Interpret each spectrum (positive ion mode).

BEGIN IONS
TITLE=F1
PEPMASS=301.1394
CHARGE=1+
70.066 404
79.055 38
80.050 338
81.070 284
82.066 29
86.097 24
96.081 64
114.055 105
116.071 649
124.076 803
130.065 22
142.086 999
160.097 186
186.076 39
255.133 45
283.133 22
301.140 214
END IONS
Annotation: Ion C13H21N2O6+, likely [M+H]+ of C13H20N2O6; structure open. Eluted at 8.1 min.
Peak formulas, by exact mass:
- 301.140 C13H21N2O6+ (precursor)
- 160.097 C7H14NO3+
- 142.086 C7H12NO2+
- 124.076 C7H10NO+
- 116.071 C5H10NO2+
- 114.055 C5H8NO2+
- 96.081 C6H10N+
- 81.070 C6H9+
- 80.050 C5H6N+
- 70.066 C4H8N+

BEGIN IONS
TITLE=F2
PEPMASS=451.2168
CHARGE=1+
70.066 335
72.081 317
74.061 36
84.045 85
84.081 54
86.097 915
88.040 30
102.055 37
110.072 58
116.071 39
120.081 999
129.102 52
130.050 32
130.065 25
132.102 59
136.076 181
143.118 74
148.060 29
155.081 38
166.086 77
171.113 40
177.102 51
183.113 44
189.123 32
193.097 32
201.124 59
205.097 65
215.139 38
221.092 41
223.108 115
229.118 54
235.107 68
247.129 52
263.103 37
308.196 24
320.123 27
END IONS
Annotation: Ion C21H31N4O7+, likely [M+H]+ of C21H30N4O7; structure open. Class: Polypeptides. Eluted at 8.1 min.
Structure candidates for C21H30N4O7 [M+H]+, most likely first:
- CCC(C)C(NC(=O)C(CC(=O)O)NC(=O)CNC(=O)C(N)Cc1ccccc1)C(=O)O (in silico) (12%)
- CC(C)CC(NC(=O)C(CC(=O)O)NC(=O)CNC(=O)C(N)Cc1ccccc1)C(=O)O (in silico) (3%)
- other (85%)
Peak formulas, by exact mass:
- 247.129 C10H19N2O5+
- 229.118 C10H17N2O4+
- 223.108 C11H15N2O3+
- 221.092 C11H13N2O3+
- 205.097 C11H13N2O2+
- 201.124 C9H17N2O3+
- 183.113 C9H15N2O2+
- 177.102 C10H13N2O+
- 171.113 C8H15N2O2+
- 166.086 C9H12NO2+
- 143.118 C7H15N2O+
- 136.076 C8H10NO+
- 132.102 C6H14NO2+
- 129.102 C6H13N2O+
- 120.081 C8H10N+
- 110.072 C5H8N3+
- 86.097 C5H12N+
- 84.081 C5H10N+
- 84.045 C4H6NO+
- 72.081 C4H10N+
- 70.066 C4H8N+

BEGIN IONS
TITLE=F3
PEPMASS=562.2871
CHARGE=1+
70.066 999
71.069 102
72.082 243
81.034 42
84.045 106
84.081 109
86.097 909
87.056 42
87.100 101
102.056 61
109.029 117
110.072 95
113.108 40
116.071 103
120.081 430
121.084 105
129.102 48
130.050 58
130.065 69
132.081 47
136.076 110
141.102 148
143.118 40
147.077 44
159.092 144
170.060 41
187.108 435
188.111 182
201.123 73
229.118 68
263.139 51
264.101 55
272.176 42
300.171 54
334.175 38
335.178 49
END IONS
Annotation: Ion C27H40N5O8+, likely [M+H]+ of C27H39N5O8; structure open. Class: Polypeptides. Eluted at 8.3 min.
Peak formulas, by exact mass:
- 300.171 C17H22N3O2+
- 272.176 C16H22N3O+
- 263.139 C14H19N2O3+
- 229.118 C10H17N2O4+
- 201.123 C9H17N2O3+
- 187.108 C8H15N2O3+
- 170.060 C11H8NO+
- 159.092 C10H11N2+
- 147.077 C5H11N2O3+
- 143.118 C7H15N2O+
- 141.102 C7H13N2O+
- 136.076 C8H10NO+
- 132.081 C9H10N+
- 130.065 C9H8N+
- 130.050 C5H8NO3+
- 129.102 C6H13N2O+
- 120.081 C8H10N+
- 116.071 C5H10NO2+
- 110.072 C5H8N3+
- 109.029 C6H5O2+
- 102.056 C4H8NO2+
- 87.056 C3H7N2O+
- 86.097 C5H12N+
- 84.081 C5H10N+
- 84.045 C4H6NO+
- 81.034 C5H5O+
- 72.082 C4H10N+
- 70.066 C4H8N+

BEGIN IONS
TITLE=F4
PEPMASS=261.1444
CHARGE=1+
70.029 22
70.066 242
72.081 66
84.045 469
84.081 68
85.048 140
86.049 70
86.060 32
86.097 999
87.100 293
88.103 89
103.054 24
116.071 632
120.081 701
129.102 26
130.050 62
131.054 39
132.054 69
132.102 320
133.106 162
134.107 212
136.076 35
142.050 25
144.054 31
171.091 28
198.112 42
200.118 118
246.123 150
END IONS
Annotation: Ion formula C11H21N2O5+; adduct and structure open. Class: Carboxylic acids and derivatives. Eluted at 7.8 min.
Peak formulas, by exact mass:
- 198.112 C10H16NO3+
- 132.102 C6H14NO2+
- 130.050 C5H8NO3+
- 120.081 C8H10N+
- 116.071 C5H10NO2+
- 86.097 C5H12N+
- 84.081 C5H10N+
- 84.045 C4H6NO+
- 72.081 C4H10N+
- 70.066 C4H8N+

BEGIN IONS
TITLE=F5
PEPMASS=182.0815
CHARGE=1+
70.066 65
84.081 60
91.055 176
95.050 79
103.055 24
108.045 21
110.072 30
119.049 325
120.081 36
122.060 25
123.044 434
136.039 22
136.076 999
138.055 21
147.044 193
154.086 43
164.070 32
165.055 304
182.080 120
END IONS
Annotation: Neutral formula C9H11NO3 ([M+H]+); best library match Tyrosine, SMILES NC(Cc1ccc(O)cc1)C(=O)O. Class: Carboxylic acids and derivatives. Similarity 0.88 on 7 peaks. Eluted at 7.3 min.
Peak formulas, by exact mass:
- 182.080 C9H12NO3+ (precursor)
- 165.055 C9H9O3+
- 147.044 C9H7O2+
- 136.076 C8H10NO+
- 123.044 C7H7O2+
- 119.049 C8H7O+
- 95.050 C6H7O+
- 91.055 C7H7+

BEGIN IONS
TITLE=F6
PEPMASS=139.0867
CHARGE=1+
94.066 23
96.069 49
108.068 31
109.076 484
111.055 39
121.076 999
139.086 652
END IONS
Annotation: Ion C7H11N2O+, likely [M+H]+ of C7H10N2O; structure open. Eluted at 7.5 min.
Structure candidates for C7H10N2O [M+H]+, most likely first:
- 2-(3-methylpyrazin-2-yl)ethanol, Cc1nccnc1CCO (30%)
- 2-(6-methylpyrazin-2-yl)ethanol, Cc1cncc(CCO)n1 (21%)
- 2-(5-methylpyrazin-2-yl)ethanol, Cc1cnc(CCO)cn1 (5%)
- 3-(2-methyl-1H-imidazol-5-yl)prop-2-en-1-ol, Cc1ncc(C=CCO)[nH]1 (3%)
- other (41%)
Peak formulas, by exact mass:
- 139.086 C7H11N2O+ (precursor)
- 121.076 C7H9N2+
- 109.076 C6H9N2+

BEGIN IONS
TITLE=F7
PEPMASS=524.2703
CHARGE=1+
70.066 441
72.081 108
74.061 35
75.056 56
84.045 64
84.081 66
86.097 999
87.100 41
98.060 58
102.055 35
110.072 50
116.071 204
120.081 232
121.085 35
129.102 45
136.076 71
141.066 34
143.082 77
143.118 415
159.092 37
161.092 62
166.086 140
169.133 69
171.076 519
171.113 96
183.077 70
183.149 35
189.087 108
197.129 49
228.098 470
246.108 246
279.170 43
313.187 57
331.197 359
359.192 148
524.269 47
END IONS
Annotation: Ion C24H38N5O8+, likely [M+H]+ of C24H37N5O8; structure open. Class: Polypeptides. Eluted at 8.1 min.
Peak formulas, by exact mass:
- 524.269 C24H38N5O8+ (precursor)
- 359.192 C15H27N4O6+
- 331.197 C14H27N4O5+
- 279.170 C15H23N2O3+
- 246.108 C9H16N3O5+
- 228.098 C9H14N3O4+
- 197.129 C10H17N2O2+
- 189.087 C7H13N2O4+
- 183.077 C8H11N2O3+
- 171.113 C8H15N2O2+
- 171.076 C7H11N2O3+
- 169.133 C9H17N2O+
- 166.086 C9H12NO2+
- 161.092 C6H13N2O3+
- 143.118 C7H15N2O+
- 143.082 C6H11N2O2+
- 136.076 C8H10NO+
- 129.102 C6H13N2O+
- 120.081 C8H10N+
- 116.071 C5H10NO2+
- 110.072 C5H8N3+
- 98.060 C5H8NO+
- 86.097 C5H12N+
- 84.081 C5H10N+
- 84.045 C4H6NO+
- 75.056 C2H7N2O+
- 72.081 C4H10N+
- 70.066 C4H8N+

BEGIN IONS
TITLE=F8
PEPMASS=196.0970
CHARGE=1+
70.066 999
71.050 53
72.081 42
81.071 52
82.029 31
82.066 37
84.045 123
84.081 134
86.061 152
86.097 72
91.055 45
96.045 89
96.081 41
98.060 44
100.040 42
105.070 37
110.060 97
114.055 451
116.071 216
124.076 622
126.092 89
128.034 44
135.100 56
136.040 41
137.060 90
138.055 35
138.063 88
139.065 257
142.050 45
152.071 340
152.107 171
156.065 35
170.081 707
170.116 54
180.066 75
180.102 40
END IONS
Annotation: Ion formula C10H14NO3+; adduct and structure open. Eluted at 7.9 min.
Peak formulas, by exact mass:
- 180.066 C9H10NO3+
- 170.081 C8H12NO3+
- 152.107 C9H14NO+
- 152.071 C8H10NO2+
- 142.050 C6H8NO3+
- 137.060 C8H9O2+
- 136.040 C7H6NO2+
- 128.034 C5H6NO3+
- 126.092 C7H12NO+
- 124.076 C7H10NO+
- 116.071 C5H10NO2+
- 114.055 C5H8NO2+
- 110.060 C6H8NO+
- 100.040 C4H6NO2+
- 98.060 C5H8NO+
- 96.081 C6H10N+
- 96.045 C5H6NO+
- 91.055 C7H7+
- 86.061 C4H8NO+
- 84.081 C5H10N+
- 84.045 C4H6NO+
- 81.071 C6H9+
- 72.081 C4H10N+
- 71.050 C4H7O+
- 70.066 C4H8N+

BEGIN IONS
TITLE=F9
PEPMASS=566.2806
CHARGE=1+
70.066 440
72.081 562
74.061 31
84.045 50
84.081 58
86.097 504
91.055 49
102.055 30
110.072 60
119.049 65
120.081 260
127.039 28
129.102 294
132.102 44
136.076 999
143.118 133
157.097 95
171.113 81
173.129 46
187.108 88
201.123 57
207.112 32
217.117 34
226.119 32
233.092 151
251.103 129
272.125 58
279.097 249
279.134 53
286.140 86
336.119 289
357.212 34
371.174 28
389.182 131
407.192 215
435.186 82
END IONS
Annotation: Ion C26H40N5O9+, likely [M+H]+ of C26H39N5O9; structure open. Class: Polypeptides. Eluted at 8.1 min.
Peak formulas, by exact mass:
- 407.192 C19H27N4O6+
- 336.119 C15H18N3O6+
- 286.140 C12H20N3O5+
- 279.097 C13H15N2O5+
- 272.125 C11H18N3O5+
- 251.103 C12H15N2O4+
- 233.092 C12H13N2O3+
- 201.123 C9H17N2O3+
- 187.108 C8H15N2O3+
- 173.129 C8H17N2O2+
- 171.113 C8H15N2O2+
- 157.097 C7H13N2O2+
- 143.118 C7H15N2O+
- 136.076 C8H10NO+
- 132.102 C6H14NO2+
- 129.102 C6H13N2O+
- 120.081 C8H10N+
- 119.049 C8H7O+
- 110.072 C5H8N3+
- 91.055 C7H7+
- 86.097 C5H12N+
- 84.081 C5H10N+
- 84.045 C4H6NO+
- 72.081 C4H10N+
- 70.066 C4H8N+

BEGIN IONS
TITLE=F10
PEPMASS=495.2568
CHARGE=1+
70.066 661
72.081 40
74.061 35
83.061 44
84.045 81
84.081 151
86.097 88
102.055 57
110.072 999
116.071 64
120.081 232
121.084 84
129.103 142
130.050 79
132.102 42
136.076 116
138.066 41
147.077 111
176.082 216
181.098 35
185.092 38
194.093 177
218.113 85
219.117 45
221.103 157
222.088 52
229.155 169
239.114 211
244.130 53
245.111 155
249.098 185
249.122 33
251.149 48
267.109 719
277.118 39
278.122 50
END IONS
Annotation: Ion C22H35N6O7+, likely [M+H]+ of C22H34N6O7; structure open. Class: Polypeptides. Eluted at 7.2 min.
Peak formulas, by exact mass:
- 267.109 C11H15N4O4+
- 251.149 C11H23O6+
- 245.111 C8H15N5O4+•
- 244.130 C10H18N3O4+
- 229.155 C11H21N2O3+
- 222.088 C10H12N3O3+
- 219.117 C17H15+
- 218.113 C8H16N3O4+
- 194.093 C9H12N3O2+
- 176.082 C9H10N3O+
- 147.077 C5H11N2O3+
- 138.066 C6H8N3O+
- 136.076 C8H10NO+
- 132.102 C6H14NO2+
- 130.050 C5H8NO3+
- 129.103 C6H13N2O+
- 120.081 C8H10N+
- 116.071 C5H10NO2+
- 110.072 C5H8N3+
- 102.055 C4H8NO2+
- 86.097 C5H12N+
- 84.081 C5H10N+
- 84.045 C4H6NO+
- 83.061 C4H7N2+
- 72.081 C4H10N+
- 70.066 C4H8N+

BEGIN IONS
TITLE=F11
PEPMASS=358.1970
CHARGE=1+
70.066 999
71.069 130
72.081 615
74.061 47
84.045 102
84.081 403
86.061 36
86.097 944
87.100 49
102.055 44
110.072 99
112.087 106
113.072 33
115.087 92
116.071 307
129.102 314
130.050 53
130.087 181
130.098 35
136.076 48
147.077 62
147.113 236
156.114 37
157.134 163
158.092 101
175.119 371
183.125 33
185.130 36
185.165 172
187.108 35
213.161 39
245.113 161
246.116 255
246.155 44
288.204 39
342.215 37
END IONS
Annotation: Ion C16H28N3O6+, likely [M+H]+ of C16H27N3O6; structure open. Eluted at 7.2 min.
Peak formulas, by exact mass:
- 245.113 C10H17N2O5+
- 185.165 C10H21N2O+
- 158.092 C6H12N3O2+
- 157.134 C8H17N2O+
- 147.113 C6H15N2O2+
- 147.077 C5H11N2O3+
- 136.076 C8H10NO+
- 130.087 C6H12NO2+
- 130.050 C5H8NO3+
- 129.102 C6H13N2O+
- 116.071 C5H10NO2+
- 115.087 C5H11N2O+
- 112.087 C5H10N3+
- 110.072 C5H8N3+
- 102.055 C4H8NO2+
- 86.097 C5H12N+
- 84.081 C5H10N+
- 84.045 C4H6NO+
- 74.061 C3H8NO+
- 72.081 C4H10N+
- 70.066 C4H8N+

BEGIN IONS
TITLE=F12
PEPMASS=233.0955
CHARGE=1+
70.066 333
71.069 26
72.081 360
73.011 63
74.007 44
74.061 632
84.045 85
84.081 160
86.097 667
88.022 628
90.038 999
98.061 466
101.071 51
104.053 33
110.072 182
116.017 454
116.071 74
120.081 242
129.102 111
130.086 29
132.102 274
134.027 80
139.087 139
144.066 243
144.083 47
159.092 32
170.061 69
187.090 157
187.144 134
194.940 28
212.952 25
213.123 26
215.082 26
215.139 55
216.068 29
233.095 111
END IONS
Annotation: Ion formula C9H17N2O3S+; adduct and structure open. Class: Carboxylic acids and derivatives. Eluted at 7.4 min.
Peak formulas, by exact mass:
- 233.095 C9H17N2O3S+ (precursor)
- 187.090 C8H15N2OS+
- 144.066 C6H10NO3+
- 139.087 C7H11N2O+
- 134.027 C4H8NO2S+
- 132.102 C6H14NO2+
- 129.102 C6H13N2O+
- 120.081 C8H10N+
- 116.071 C5H10NO2+
- 116.017 C4H6NOS+
- 101.071 C4H9N2O+
- 98.061 C5H8NO+
- 90.038 C3H8NS+
- 88.022 C3H6NS+
- 86.097 C5H12N+
- 84.081 C5H10N+
- 84.045 C4H6NO+
- 74.061 C3H8NO+
- 74.007 C2H4NS+
- 73.011 C3H5S+
- 72.081 C4H10N+
- 70.066 C4H8N+

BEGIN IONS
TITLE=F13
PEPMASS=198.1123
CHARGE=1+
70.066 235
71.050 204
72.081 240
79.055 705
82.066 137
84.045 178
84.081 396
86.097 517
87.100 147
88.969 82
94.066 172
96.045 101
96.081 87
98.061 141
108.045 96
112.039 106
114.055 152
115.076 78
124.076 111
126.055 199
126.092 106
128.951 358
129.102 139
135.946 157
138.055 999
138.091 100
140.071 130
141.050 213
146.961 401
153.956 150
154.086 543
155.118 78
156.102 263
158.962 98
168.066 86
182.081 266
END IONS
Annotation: Ion formula C10H16NO3+; adduct and structure open. Eluted at 7.8 min.
Peak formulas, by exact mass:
- 182.081 C9H12NO3+
- 168.066 C8H10NO3+
- 156.102 C8H14NO2+
- 154.086 C8H12NO2+
- 140.071 C7H10NO2+
- 138.091 C8H12NO+
- 138.055 C7H8NO2+
- 126.092 C7H12NO+
- 126.055 C6H8NO2+
- 124.076 C7H10NO+
- 115.076 C6H11O2+
- 114.055 C5H8NO2+
- 112.039 C5H6NO2+
- 108.045 C6H6NO+
- 98.061 C5H8NO+
- 96.081 C6H10N+
- 96.045 C5H6NO+
- 94.066 C6H8N+
- 86.097 C5H12N+
- 84.081 C5H10N+
- 84.045 C4H6NO+
- 82.066 C5H8N+
- 79.055 C6H7+
- 72.081 C4H10N+
- 71.050 C4H7O+
- 70.066 C4H8N+

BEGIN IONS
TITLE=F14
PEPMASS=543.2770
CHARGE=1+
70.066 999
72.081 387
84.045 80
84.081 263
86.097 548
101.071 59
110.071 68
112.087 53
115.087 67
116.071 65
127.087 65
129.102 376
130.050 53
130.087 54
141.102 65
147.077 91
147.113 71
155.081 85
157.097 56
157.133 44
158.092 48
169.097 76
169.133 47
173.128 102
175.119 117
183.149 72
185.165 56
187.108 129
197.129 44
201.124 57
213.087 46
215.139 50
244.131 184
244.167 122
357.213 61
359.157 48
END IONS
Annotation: Ion C23H39N6O9+, likely [M+H]+ of C23H38N6O9; structure open. Class: Polypeptides. Eluted at 7.5 min.
Structure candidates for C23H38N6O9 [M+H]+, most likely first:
- CC(C)CC(NC(=O)C(C)NC(=O)C(N)CC(N)=O)C(=O)N1CCCC1C(=O)NC(CCC(=O)O)C(=O)O (11%)
- other (89%)
Peak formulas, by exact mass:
- 359.157 C14H23N4O7+
- 244.131 C10H18N3O4+
- 215.139 C10H19N2O3+
- 213.087 C9H13N2O4+
- 201.124 C9H17N2O3+
- 197.129 C10H17N2O2+
- 187.108 C8H15N2O3+
- 185.165 C10H21N2O+
- 183.149 C10H19N2O+
- 175.119 C6H15N4O2+
- 173.128 C8H17N2O2+
- 169.133 C9H17N2O+
- 169.097 C8H13N2O2+
- 158.092 C6H12N3O2+
- 157.133 C8H17N2O+
- 157.097 C7H13N2O2+
- 155.081 C7H11N2O2+
- 147.113 C6H15N2O2+
- 147.077 C5H11N2O3+
- 141.102 C7H13N2O+
- 130.087 C6H12NO2+
- 130.050 C5H8NO3+
- 129.102 C6H13N2O+
- 127.087 C6H11N2O+
- 116.071 C5H10NO2+
- 115.087 C5H11N2O+
- 112.087 C5H10N3+
- 110.071 C5H8N3+
- 101.071 C4H9N2O+
- 86.097 C5H12N+
- 84.081 C5H10N+
- 84.045 C4H6NO+
- 72.081 C4H10N+
- 70.066 C4H8N+

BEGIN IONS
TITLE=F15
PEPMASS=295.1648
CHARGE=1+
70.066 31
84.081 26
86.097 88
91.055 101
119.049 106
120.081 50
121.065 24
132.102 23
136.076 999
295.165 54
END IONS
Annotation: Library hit: H-Tyr-Leu-OH; C15H22N2O4; [M+H]+; CC(C)CC(NC(=O)C(N)Cc1ccc(O)cc1)C(=O)O. The isomer H-Tyr-Ile-OH (CCC(C)C(NC(=O)C(N)Cc1ccc(O)cc1)C(=O)O) fits about as well. Compound class: Carboxylic acids and derivatives. Eluted at 7.7 min.
Peak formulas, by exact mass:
- 295.165 C15H23N2O4+ (precursor)
- 136.076 C8H10NO+
- 132.102 C6H14NO2+
- 121.065 C8H9O+
- 120.081 C8H10N+
- 119.049 C8H7O+
- 91.055 C7H7+
- 86.097 C5H12N+
- 84.081 C5H10N+
- 70.066 C4H8N+

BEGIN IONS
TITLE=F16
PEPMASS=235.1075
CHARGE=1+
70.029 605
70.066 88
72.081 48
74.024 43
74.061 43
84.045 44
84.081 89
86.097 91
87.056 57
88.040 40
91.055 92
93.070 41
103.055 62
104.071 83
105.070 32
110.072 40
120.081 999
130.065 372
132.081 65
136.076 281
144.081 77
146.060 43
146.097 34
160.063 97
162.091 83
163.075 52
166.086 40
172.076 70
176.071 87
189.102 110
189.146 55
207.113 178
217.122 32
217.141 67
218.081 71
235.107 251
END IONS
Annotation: Ion C12H15N2O3+, likely [M+H]+ of C12H14N2O3; structure open. Class: Carboxylic acids and derivatives. Eluted at 8.0 min.
Structure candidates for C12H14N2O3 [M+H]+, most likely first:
- CC(=N)C(=O)NC(Cc1ccccc1)C(=O)O (in silico) (6%)
- NC=CC(=O)NC(Cc1ccccc1)C(=O)O (in silico) (5%)
- other (89%)
Peak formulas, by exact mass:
- 235.107 C12H15N2O3+ (precursor)
- 218.081 C12H12NO3+
- 207.113 C11H15N2O2+
- 189.102 C11H13N2O+
- 176.071 C10H10NO2+
- 172.076 C11H10NO+
- 166.086 C9H12NO2+
- 163.075 C10H11O2+
- 162.091 C10H12NO+
- 146.060 C9H8NO+
- 144.081 C10H10N+
- 136.076 C8H10NO+
- 132.081 C9H10N+
- 130.065 C9H8N+
- 120.081 C8H10N+
- 104.071 C4H10NO2+
- 103.055 C8H7+
- 93.070 C7H9+
- 91.055 C7H7+
- 88.040 C3H6NO2+
- 87.056 C3H7N2O+
- 84.081 C5H10N+
- 84.045 C4H6NO+
- 74.061 C3H8NO+
- 74.024 C2H4NO2+
- 72.081 C4H10N+
- 70.066 C4H8N+
- 70.029 C3H4NO+

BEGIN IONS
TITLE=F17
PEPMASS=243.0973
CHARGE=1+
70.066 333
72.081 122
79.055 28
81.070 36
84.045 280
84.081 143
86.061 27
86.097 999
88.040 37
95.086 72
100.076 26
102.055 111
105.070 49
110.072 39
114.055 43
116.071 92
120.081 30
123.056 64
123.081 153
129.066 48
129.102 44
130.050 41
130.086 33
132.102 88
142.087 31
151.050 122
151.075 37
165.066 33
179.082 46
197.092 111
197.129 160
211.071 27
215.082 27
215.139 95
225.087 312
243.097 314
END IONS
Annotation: Ion C10H15N2O5+, likely [M+H]+ of C10H14N2O5; structure open. Class: Carboxylic acids and derivatives. Eluted at 8.0 min.
Peak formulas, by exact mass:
- 243.097 C10H15N2O5+ (precursor)
- 225.087 C10H13N2O4+
- 197.092 C9H13N2O3+
- 179.082 C9H11N2O2+
- 151.050 C7H7N2O2+
- 130.050 C5H8NO3+
- 129.102 C6H13N2O+
- 129.066 C5H9N2O2+
- 123.081 C8H11O+
- 123.056 C6H7N2O+
- 116.071 C5H10NO2+
- 114.055 C5H8NO2+
- 105.070 C8H9+
- 102.055 C4H8NO2+
- 95.086 C7H11+
- 86.097 C5H12N+
- 84.081 C5H10N+
- 84.045 C4H6NO+
- 72.081 C4H10N+
- 70.066 C4H8N+

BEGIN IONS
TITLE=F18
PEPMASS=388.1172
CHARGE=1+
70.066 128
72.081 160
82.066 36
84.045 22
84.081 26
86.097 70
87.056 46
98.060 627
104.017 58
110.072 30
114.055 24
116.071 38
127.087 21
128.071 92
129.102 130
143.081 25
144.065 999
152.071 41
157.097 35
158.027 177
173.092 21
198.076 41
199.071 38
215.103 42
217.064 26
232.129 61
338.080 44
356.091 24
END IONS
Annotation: Ion C15H22N3O7S+, likely [M+H]+ of C15H21N3O7S; structure open. Eluted at 7.5 min.
Peak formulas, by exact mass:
- 338.080 C14H16N3O5S+
- 232.129 C9H18N3O4+
- 215.103 C9H15N2O4+
- 198.076 C9H12NO4+
- 158.027 C6H8NO2S+
- 152.071 C8H10NO2+
- 144.065 C6H10NO3+
- 129.102 C6H13N2O+
- 128.071 C6H10NO2+
- 104.017 C3H6NOS+
- 98.060 C5H8NO+
- 87.056 C3H7N2O+
- 86.097 C5H12N+
- 72.081 C4H10N+
- 70.066 C4H8N+

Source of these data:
Species: Streptomyces clavuligerus
Acquired on: Q Exactive
Sample metadata: extract: methanol; genotype: nocE overexpression
Project: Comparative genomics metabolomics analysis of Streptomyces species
Tags: Clavulanic acid, Streptomyces, Microbial metabolomics
Accession: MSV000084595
